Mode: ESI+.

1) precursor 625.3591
> 468.2489   999 <C26H34N3O5+ (C8H15NO2 lost)>
> 344.1729   837 <C19H24N2O4+•>
> 593.3331   759 <C33H45N4O6+ (CH4O lost)>
> 301.1537   326 <C17H21N2O3+>
> 343.1652   294 <C19H23N2O4+>
> 469.2527   160
> 594.3358   130
> 329.1489   100 <C18H21N2O4+>
> 231.1127   71 <C13H15N2O2+>
> 345.1765   70
> 285.1591   65 <C17H21N2O2+>
> 289.1541   61 <C16H21N2O3+>
> 83.0856   46 <C6H11+>
> 126.0911   46 <C7H12NO+>
> 180.1016   45 <C10H14NO2+>
> 408.2280   37
> 273.1592   30
> 55.0547   30
Which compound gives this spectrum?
Likely formula C34H48N4O7 ([M+H]+, ion C34H49N4O7+). Class: Tetrapyrroles and derivatives. RT 232 s.

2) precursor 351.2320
> 351.2320   999 <precursor>
> 157.1011   825 <C12H13+ (C12H18O2 lost)>
> 209.1324   406 <C16H17+ (C8H14O2 lost)>
> 195.1167   250 <C15H15+ (C9H16O2 lost)>
> 223.1482   164 <C17H19+ (C7H12O2 lost)>
> 183.1167   162 <C14H15+ (C10H16O2 lost)>
> 197.1322   152 <C15H17+ (C9H14O2 lost)>
> 237.1634   135 <C18H21+ (C6H10O2 lost)>
> 155.0854   128 <C12H11+ (C12H20O2 lost)>
> 171.1167   125 <C13H15+ (C11H16O2 lost)>
> 211.1481   107 <C16H19+ (C8H12O2 lost)>
> 121.0647   103 <C8H9O+>
> 333.2204   98 <C24H29O+ (H2O lost)>
> 251.1793   90 <C19H23+ (C5H8O2 lost)>
> 250.1713   83 <C19H22+•>
> 95.0855   75 <C7H11+>
> 121.1010   70 <C9H13+>
> 81.0700   66 <C6H9+>
Annotation?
Ion formula C24H31O2+; adduct and structure open. RT 234 s.

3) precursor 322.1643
> 244.1333   999 <C15H18NO2+ (C2H6O3 lost)>
> 196.0971   958 <C10H14NO3+ (C7H10O2 lost)>
> 154.0863   834 <C8H12NO2+ (C9H12O3 lost)>
> 208.0965   753 <C11H14NO3+ (C6H10O2 lost)>
> 166.0866   741 <C9H12NO2+ (C8H12O3 lost)>
> 304.1536   687 <C17H22NO4+ (H2O lost)>
> 262.1426   477 <C15H20NO3+ (C2H4O2 lost)>
> 286.1430   386 <C17H20NO3+ (2 H2O lost)>
> 245.1167   322 <C15H17O3+ (C2H7NO2 lost)>
> 203.1061   252 <C13H15O2+ (C4H9NO3 lost)>
> 259.1329   236 <C16H19O3+ (CH5NO2 lost)>
> 231.1379   221 <C15H19O2+ (C2H5NO3 lost)>
> 168.1019   220 <C9H14NO2+ (C8H10O3 lost)>
> 81.0701   206 <C6H9+>
> 280.1540   204 <C15H22NO4+ (C2H2O lost)>
> 322.1657   196 <precursor>
> 126.0917   162 <C7H12NO+ (C10H12O4 lost)>
> 150.0912   93 <C9H12NO+ (C8H12O4 lost)>
Identity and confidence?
Likely formula C17H23NO5 ([M+H]+, ion C17H24NO5+). RT 229 s.

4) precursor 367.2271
> 221.1327   999 <C17H17+ (C7H14O3 lost)>
> 349.2161   692 <C24H29O2+ (H2O lost)>
> 239.1429   565 <C17H19O+ (C7H12O2 lost)>
> 59.0496   327 <C3H7O+>
> 209.1325   294 <C16H17+ (C8H14O3 lost)>
> 313.1939   274 <C24H25+ (3 H2O lost)>
> 331.2007   268
> 95.0856   222 <C7H11+>
> 235.1490   214 <C18H19+ (C6H12O3 lost)>
> 123.0804   214 <C8H11O+>
> 81.0701   197 <C6H9+>
> 249.1627   191 <C19H21+ (C5H10O3 lost)>
> 141.0909   174 <C8H13O2+>
> 285.1831   163
> 107.0852   131 <C8H11+>
> 267.1729   125 <C19H23O+ (C5H8O2 lost)>
> 119.0852   111 <C9H11+>
> 222.1357   106
What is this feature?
Tentative composition C24H31O3+. RT 227 s.

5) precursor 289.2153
> 189.1273   999 <C13H17O+ (C6H12O lost)>
> 201.1273   736 <C14H17O+ (C5H12O lost)>
> 207.1378   613 <C13H19O2+ (C6H10 lost)>
> 147.1168   555 <C11H15+ (C8H14O2 lost)>
> 271.2059   484 <C19H27O+ (H2O lost)>
> 289.2151   464 <precursor>
> 93.0697   337 <C7H9+ (C12H20O2 lost)>
> 229.1948   316 <C17H25+ (C2H4O2 lost)>
> 105.0697   292 <C8H9+ (C11H20O2 lost)>
> 95.0857   290 <C7H11+ (C12H18O2 lost)>
> 219.1382   259 <C14H19O2+ (C5H10 lost)>
> 111.1168   248 <C8H15+ (C11H14O2 lost)>
> 119.0853   227 <C9H11+ (C10H18O2 lost)>
> 253.1938   216 <C19H25+ (2 H2O lost)>
> 81.0700   215 <C6H9+>
> 133.1012   193 <C10H13+ (C9H16O2 lost)>
> 107.0856   188 <C8H11+ (C11H18O2 lost)>
> 159.1167   186 <C12H15+ (C7H14O2 lost)>
Best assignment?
Ion formula C19H29O2+; adduct and structure open. RT 233 s.

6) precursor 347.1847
> 201.0909   999 <C13H13O2+ (C7H14O3 lost)>
> 329.1743   637 <C20H25O4+ (H2O lost)>
> 227.1068   137 <C15H15O2+ (C5H12O3 lost)>
> 283.1686   125 <C19H23O2+ (CH2O2 + H2O lost)>
> 161.0597   114 <C10H9O2+ (C10H18O3 lost)>
> 347.1852   99 <precursor>
> 159.0804   94 <C11H11O+ (C9H16O4 lost)>
> 213.0908   81 <C14H13O2+ (C6H14O3 lost)>
> 283.1302   69
> 202.0943   69
> 219.1018   66 <C13H15O3+ (C7H12O2 lost)>
> 330.1776   66
> 222.1124   62
> 187.1115   54 <C13H15O+ (C7H12O4 lost)>
> 265.1581   46 <C19H21O+ (CH6O4 lost)>
> 107.0855   39
> 145.1012   30
> 241.1583   30
Best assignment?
Ion formula C20H27O5+; adduct and structure open. RT 237 s.

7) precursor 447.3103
> 411.2900   999 <C27H39O3+ (2 H2O lost)>
> 109.1011   892 <C8H13+>
> 429.3022   649
> 393.2797   482 <C27H37O2+ (3 H2O lost)>
> 81.0700   366 <C6H9+>
> 95.0854   266 <C7H11+>
> 93.0700   246 <C7H9+>
> 121.1012   238 <C9H13+>
> 147.1169   237 <C11H15+>
> 145.1009   222 <C11H13+>
> 107.0854   211 <C8H11+>
> 69.0701   204 <C5H9+>
> 135.1167   185 <C10H15+>
> 163.1120   153 <C11H15O+>
> 159.1169   147 <C12H15+>
> 83.0855   146 <C6H11+>
> 67.0546   145 <C5H7+>
> 175.1118   144 <C12H15O+>
Best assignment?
Ion formula C27H43O5+; adduct and structure open. Class: Steroids and steroid derivatives. RT 236 s.

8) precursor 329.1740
> 201.0909   999 <C13H13O2+ (C7H12O2 lost)>
> 329.1743   466 <precursor>
> 227.1066   118 <C15H15O2+ (C5H10O2 lost)>
> 283.1688   99 <C19H23O2+ (CH2O2 lost)>
> 213.0910   97 <C14H13O2+ (C6H12O2 lost)>
> 161.0597   79 <C10H9O2+ (C10H16O2 lost)>
> 159.0806   62
> 202.0940   58
> 265.1579   46 <C19H21O+ (CH2O2 + H2O lost)>
> 145.1012   37
> 173.0961   35 <C12H13O+ (C8H12O3 lost)>
> 187.1117   30 <C13H15O+ (C7H10O3 lost)>
> 107.0854   27 <C8H11+>
> 185.0959   26
> 241.1584   20 <C17H21O+ (C3H4O3 lost)>
Annotation?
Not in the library, but it fragments like 1,4a-dimethyl-9-oxo-7-propan-2-yl-3,4,10,10a-tetrahydro-2H-phenanthrene-1-carboxylic acid (CC(C)c1ccc2c(c1)C(=O)CC1C(C)(C(=O)O)CCCC21C) offset by +13.9793 = +O -H2. Likely C20H24O4, observed as [M+H]+. Reads as CH2 oxidized to a carbonyl. The scaffold is a hypothesis. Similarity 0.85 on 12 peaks. Co-elutes with scan 6, which gives this ion as a fragment: possibly formed in the source. RT 238 s.

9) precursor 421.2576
> 385.2361   999 <C24H33O4+ (2 H2O lost)>
> 367.2265   952 <C24H31O3+ (3 H2O lost)>
> 403.2478   704 <C24H35O5+ (H2O lost)>
> 421.2583   590 <precursor>
> 107.0855   492 <C8H11+>
> 349.2158   463 <C24H29O2+ (H8O4 lost)>
> 159.1170   430 <C12H15+>
> 205.1216   411
> 295.1433   372
> 339.2318   344 <C23H31O2+ (CH6O4 lost)>
> 93.0698   336 <C7H9+>
> 163.1122   327 <C11H15O+>
> 119.0857   309 <C9H11+>
> 145.1011   300 <C11H13+>
> 121.1010   275 <C9H13+>
> 384.2982   268
> 157.1014   257 <C12H13+>
> 177.1276   255 <C12H17O+>
Which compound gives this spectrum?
Level 3: related to the [M+H]+ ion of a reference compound, CC(CCC(=O)O)C1CCC2C3C(=O)C(O)C4CC(O)CCC4(C)C3CCC12C, with +O -H2 (+13.9793 Da). So [M+H]+ of C24H36O6. The scaffold is a hypothesis. RT 230 s.

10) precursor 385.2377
> 385.2371   999 <precursor>
> 367.2265   513 <C24H31O3+ (H2O lost)>
> 273.1480   233 <C17H21O3+ (C7H12O lost)>
> 349.2168   191 <C24H29O2+ (2 H2O lost)>
> 339.2305   149 <C23H31O2+ (CH2O2 lost)>
> 227.1429   104 <C16H19O+ (C8H14O3 lost)>
> 173.0957   99 <C12H13O+>
> 93.0701   91 <C7H9+>
> 145.1009   78 <C11H13+>
> 95.0856   77 <C7H11+>
> 241.1221   74 <C16H17O2+ (C8H16O2 lost)>
> 101.0599   72 <C5H9O2+>
> 255.1377   67 <C17H19O2+ (C7H14O2 lost)>
> 213.1275   66 <C15H17O+ (C9H16O3 lost)>
> 159.1165   62 <C12H15+>
> 331.2038   61 <C24H27O+ (3 H2O lost)>
> 285.1842   59 <C19H25O2+ (C5H8O2 lost)>
> 321.2206   59 <C23H29O+ (CH2O2 + H2O lost)>
Best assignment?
Ion formula C24H33O4+; adduct and structure open. Class: Steroids and steroid derivatives. RT 234 s.

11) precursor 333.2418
> 333.2422   999 <precursor>
> 315.2316   705 <C21H31O2+ (H2O lost)>
> 209.1178   393 <C12H17O3+ (C9H16 lost)>
> 175.1482   384 <C13H19+ (C8H14O3 lost)>
> 289.2155   365 <C19H29O2+ (C2H4O lost)>
> 107.0854   350 <C8H11+>
> 95.0854   321 <C7H11+>
> 183.1017   303 <C10H15O3+ (C11H18 lost)>
> 149.1326   290 <C11H17+ (C10H16O3 lost)>
> 121.1011   280 <C9H13+>
> 81.0700   268 <C6H9+>
> 297.2207   253 <C21H29O+ (2 H2O lost)>
> 119.0855   249 <C9H11+>
> 133.1010   233 <C10H13+>
> 109.1011   222 <C8H13+>
> 173.1321   216 <C13H17+ (C8H16O3 lost)>
> 287.2007   214 <C19H27O2+ (C2H6O lost)>
> 135.1168   210 <C10H15+ (C11H18O3 lost)>
Annotation?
Ion formula C21H33O3+; adduct and structure open. RT 224 s.

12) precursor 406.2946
> 406.2953   999 <precursor>
> 388.2854   441 <C24H38NO3+ (H2O lost)>
> 353.2473   64
> 387.2531   53
> 370.2794   52
> 389.2864   51
> 95.0854   48 <C7H11+>
> 159.1172   37 <C12H15+>
> 121.1009   36 <C9H13+>
> 93.0697   35 <C7H9+>
> 81.0701   35 <C6H9+>
> 107.0856   35 <C8H11+>
> 145.1011   32 <C11H13+>
> 133.1012   31 <C10H13+>
> 369.2420   27
> 157.1014   27 <C12H13+>
> 371.2595   26
> 351.2316   26
Annotation?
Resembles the [M+H]+ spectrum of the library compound (COC(=O)CCC(C)C1CCC2C3CC(=O)C4CC(O)CCC4(C)C3CCC12C, m/z 405.2999); the precursor differs by +N -CH. Ion C24H40NO4+, neutral C24H39NO4. Treat the relationship as a lead only. RT 232 s.

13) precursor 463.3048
> 427.2829   999 <C27H39O4+ (2 H2O lost)>
> 445.2955   722 <C27H41O5+ (H2O lost)>
> 99.0804   526 <C6H11O+>
> 81.0700   519 <C6H9+>
> 109.1012   477 <C8H13+>
> 409.2742   467 <C27H37O3+ (3 H2O lost)>
> 121.1012   346 <C9H13+>
> 95.0854   336 <C7H11+>
> 107.0856   324 <C8H11+>
> 93.0697   269 <C7H9+>
> 123.0804   263 <C8H11O+>
> 145.1010   239 <C11H13+>
> 173.1324   239 <C13H17+>
> 135.1168   225 <C10H15+>
> 147.1168   218 <C11H15+>
> 391.2640   214 <C27H35O2+ (H8O4 lost)>
> 69.0701   191 <C5H9+>
> 119.0854   186 <C9H11+>
Annotation?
Ion formula C27H43O6+; adduct and structure open. RT 228 s.

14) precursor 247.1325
> 229.1221   999 <C15H17O2+ (H2O lost)>
> 247.1327   686 <precursor>
> 124.0870   621
> 187.1118   610 <C13H15O+ (C2H4O2 lost)>
> 99.0442   510 <C5H7O2+ (C10H12O lost)>
> 201.1275   447 <C14H17O+ (CH2O2 lost)>
> 159.1166   302 <C12H15+ (C3H4O3 lost)>
> 185.0958   297 <C13H13O+ (C2H6O2 lost)>
> 211.1121   223 <C15H15O+ (2 H2O lost)>
> 105.0697   185 <C8H9+ (C7H10O3 lost)>
> 133.0646   185 <C9H9O+ (C6H10O2 lost)>
> 159.0804   171 <C11H11O+ (C4H8O2 lost)>
> 119.0853   169 <C9H11+ (C6H8O3 lost)>
> 172.0847   158
> 121.0648   140 <C8H9O+ (C7H10O2 lost)>
> 101.0596   138 <C5H9O2+ (C10H10O lost)>
> 181.0880   137
> 183.1169   129 <C14H15+ (CH2O2 + H2O lost)>
What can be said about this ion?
Ion formula C15H19O3+; adduct and structure open. RT 239 s.

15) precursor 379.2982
> 157.1012   999 <C12H13+>
> 379.3000   565 <precursor>
> 109.1012   315 <C8H13+>
> 81.0700   302 <C6H9+>
> 95.0854   263 <C7H11+>
> 159.1173   253 <C12H15+>
> 211.1479   218 <C16H19+ (C11H20O lost)>
> 107.0855   208 <C8H11+>
> 183.1175   114 <C14H15+ (C13H24O lost)>
> 361.2882   108 <C27H37+ (H2O lost)>
> 69.0703   98 <C5H9+>
> 145.1016   93 <C11H13+>
> 197.1325   92 <C15H17+ (C12H22O lost)>
> 199.1473   91 <C15H19+ (C12H20O lost)>
> 133.1013   90 <C10H13+>
> 171.1172   83 <C13H15+>
> 93.0699   81 <C7H9+>
> 119.0858   74 <C9H11+>
Which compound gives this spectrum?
Ion formula C27H39O+; adduct and structure open. Class: Steroids and steroid derivatives. RT 238 s.

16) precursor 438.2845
> 385.2368   999 <C24H33O4+ (2 H2O + NH3 lost)>
> 367.2266   560 <C24H31O3+ (H9NO3 lost)>
> 403.2484   388 <C24H35O5+ (H2O + NH3 lost)>
> 349.2168   259 <C24H29O2+ (H11NO4 lost)>
> 107.0854   124 <C8H11+>
> 145.1011   115 <C11H13+>
> 321.2221   67 <C23H29O+ (CH11NO5 lost)>
> 121.1008   67 <C9H13+>
> 95.0856   64 <C7H11+>
> 109.1012   63 <C8H13+>
> 133.1014   62 <C10H13+>
> 93.0698   61 <C7H9+>
> 135.0804   61 <C9H11O+>
> 171.1170   57 <C13H15+>
> 159.1159   54 <C12H15+>
> 341.2117   54 <C22H29O3+ (C2H11NO3 lost)>
> 213.1645   53 <C16H21+>
> 385.2839   53
Annotation?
Likely formula C24H36O6 ([M+NH4]+, ion C24H40NO6+). Class: Steroids and steroid derivatives. RT 223 s.

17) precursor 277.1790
> 277.1792   999 <precursor>
> 231.1742   606 <C16H23O+ (CH2O2 lost)>
> 123.0803   436 <C8H11O+ (C9H14O2 lost)>
> 204.0907   383
> 121.1012   282 <C9H13+ (C8H12O3 lost)>
> 213.1637   277 <C16H21+ (CH2O2 + H2O lost)>
> 56.9653   239
> 109.0648   201 <C7H9O+ (C10H16O2 lost)>
> 245.1167   169
> 195.0854   168
> 190.0928   142
> 213.0957   134
> 254.1225   108
> 139.1114   108 <C9H15O+ (C8H10O2 lost)>
> 95.0854   106 <C7H11+ (C10H14O3 lost)>
> 173.1326   104 <C13H17+ (C4H8O3 lost)>
> 181.0879   97
> 97.9911   96
What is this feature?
Likely formula C17H24O3 ([M+H]+, ion C17H25O3+). RT 227 s.
Structure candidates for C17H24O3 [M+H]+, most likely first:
- 13-Keto-8(14)-Podocarpen-18-oic acid, CC1(C(=O)O)CCCC2(C)C3CCC(=O)C=C3CCC12: 46%
- CC1(C(=O)O)CCC2C(CCC3=CC(=O)CCC32C)C1: 4%
- CC(C)=C1CC(C)(C(=O)O)C23CCCC12CC(=O)CC3: 3%
- other: 47%

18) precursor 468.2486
> 468.2489   999 <precursor>
> 343.1659   429 <C19H23N2O4+ (C7H11NO lost)>
> 325.1539   364 <C19H21N2O3+ (C7H13NO2 lost)>
> 168.1020   362 <C9H14NO2+>
> 194.1046   350 <C10H14N2O2+•>
> 120.0809   292 <C8H10N+>
> 297.1591   193 <C18H21N2O2+ (C8H13NO3 lost)>
> 180.1017   187 <C10H14NO2+>
> 321.1809   144 <C17H25N2O4+ (C9H9NO lost)>
> 108.0807   127 <C7H10N+>
> 83.0856   110 <C6H11+>
> 126.0913   84 <C7H12NO+>
> 150.0914   73 <C9H12NO+>
> 303.1689   70 <C17H23N2O3+ (C9H11NO2 lost)>
> 395.2942   68
> 81.0698   67 <C6H9+>
> 109.1011   62 <C8H13+>
> 107.0856   60 <C8H11+>
Best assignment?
Tentative composition C26H34N3O5+. RT 226 s.

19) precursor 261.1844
> 215.1796   999 <C16H23+ (CH2O2 lost)>
> 261.1846   465 <precursor>
> 159.1169   409 <C12H15+ (C5H10O2 lost)>
> 133.1011   261 <C10H13+ (C7H12O2 lost)>
> 179.1066   138 <C11H15O2+ (C6H10 lost)>
> 81.0700   106 <C6H9+ (C11H16O2 lost)>
> 147.1169   96 <C11H15+ (C6H10O2 lost)>
> 83.0857   94 <C6H11+ (C11H14O2 lost)>
> 151.1116   90 <C10H15O+ (C7H10O lost)>
> 243.1744   88 <C17H23O+ (H2O lost)>
> 95.0854   68 <C7H11+ (C10H14O2 lost)>
> 105.0697   67 <C8H9+ (C9H16O2 lost)>
> 216.1828   65
> 193.1222   59 <C12H17O2+ (C5H8 lost)>
> 107.0856   57 <C8H11+ (C9H14O2 lost)>
> 135.1165   56 <C10H15+ (C7H10O2 lost)>
> 205.1228   56 <C13H17O2+ (C4H8 lost)>
> 121.1008   56 <C9H13+ (C8H12O2 lost)>
Best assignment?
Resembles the [M+H]+ spectrum of (5xi,9xi,13alpha)-Pimara-7,15-dien-18-oic acid (C=CC1(C)CCC2C(=CCC3C(C)(C(=O)O)CCCC23C)C1, m/z 303.2319); the precursor differs by -C3H6. That gives C17H24O2 ([M+H]+). The scaffold is a hypothesis. RT 227 s.

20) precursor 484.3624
> 395.2950   999 <C27H39O2+ (H11NO4 lost)>
> 413.3059   766 <C27H41O3+ (H9NO3 lost)>
> 431.3173   519 <C27H43O4+ (2 H2O + NH3 lost)>
> 109.1013   492 <C8H13+>
> 377.2856   395
> 81.0700   331 <C6H9+>
> 359.1605   325
> 107.0857   283 <C8H11+>
> 443.2408   277
> 95.0856   267 <C7H11+>
> 269.1894   265
> 339.2321   252
> 145.1010   190 <C11H13+>
> 133.1010   182 <C10H13+>
> 121.1013   180 <C9H13+>
> 69.0702   166 <C5H9+>
> 159.1171   114 <C12H15+>
> 83.0857   113 <C6H11+>
Annotation?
Likely formula C27H46O6 ([M+NH4]+, ion C27H50NO6+). RT 237 s.

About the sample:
Organism or sample type: Rattus norvegicus
Instrument: maXis
Study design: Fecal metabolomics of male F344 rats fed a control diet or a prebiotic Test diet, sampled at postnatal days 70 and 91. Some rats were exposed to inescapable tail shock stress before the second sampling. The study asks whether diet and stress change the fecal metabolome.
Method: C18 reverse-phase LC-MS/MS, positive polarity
Material: feces
Study: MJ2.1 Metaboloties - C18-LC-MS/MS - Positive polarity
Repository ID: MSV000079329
